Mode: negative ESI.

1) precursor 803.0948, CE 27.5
{"mz_array": [123.009,125.025,169.014,203.035,229.014,231.030,249.040,257.009,258.016,275.020,276.023,419.062,483.078,759.106], "intensity_array": [5.3,26.4,29.5,14.4,13.3,14.3,39.8,12.4,6.6,100.0,7.7,10.2,21.1,13.2], "ion": ["","C6H5O3-","C7H5O5-","C11H7O4-","","C12H7O5-","C12H9O6-","","","C13H7O7-","","C19H15O11-","C20H19O14-","C33H27O21- (loss of CO2)"]}
Interpretation: Likely formula C34H28O23 ([M-H]-, ion C34H27O23-). Confidence 0.99.

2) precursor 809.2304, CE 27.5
{"mz_array": [117.035,119.050,145.030,146.033,160.017,175.040,663.193,809.230], "intensity_array": [38.1,4.3,100.0,5.4,5.7,7.4,9.6,6.9], "ion": ["C8H5O-","C8H7O-","C9H5O2-","","","C10H7O3-","C31H35O16-","precursor"]}
Interpretation: Likely formula C40H42O18 ([M-H]-, ion C40H41O18-). Likely class: Cinnamic acids and derivatives. Confidence 1.00.
Possible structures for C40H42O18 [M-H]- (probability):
5% Lapathoside C, COc1cc(C=CC(=O)OCC2OC(OC3(CO)OC(COC(=O)C=Cc4ccc(O)cc4)C(O)C3OC(=O)C=Cc3ccc(O)cc3)C(O)C(O)C2O)ccc1O
4% COc1cc(C=CC(=O)OCC2OC(COC(=O)C=Cc3ccc(O)cc3)(OC3OC(CO)C(O)C(O)C3O)C(OC(=O)C=Cc3ccc(O)cc3)C2O)ccc1O
3% COc1cc(C=CC(=O)OC2C(O)C(COC(=O)C=Cc3ccc(O)cc3)OC2(COC(=O)C=Cc2ccc(O)cc2)OC2OC(CO)C(O)C(O)C2O)ccc1O
3% COc1cc(C=CC(=O)OCC2OC(CO)(OC3OC(COC(=O)C=Cc4ccc(O)cc4)C(O)C(O)C3O)C(OC(=O)C=Cc3ccc(O)cc3)C2O)ccc1O (in silico)
85% not listed

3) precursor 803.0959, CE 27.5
{"mz_array": [125.025,169.014,201.020,203.035,229.014,257.009,275.020,299.988,300.999,302.003,303.004,615.064,785.084], "intensity_array": [8.4,8.0,4.2,5.2,7.4,6.8,21.9,5.1,100.0,12.7,4.4,5.1,14.2], "ion": ["C6H5O3-","C7H5O5-","","C11H7O4-","","","C13H7O7-","","","","","C27H19O17-","C34H25O22- (loss of H2O)"]}
Interpretation: Likely formula C34H28O23 ([M-H]-, ion C34H27O23-). Likely class: Tannins. Confidence 0.98.

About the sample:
Species named by the depositors: Persicaria chinensis
Instrument: Q Exactive
Study: Reference metabolome of Persicaria chinensis, several tissues, redundant spectra removed
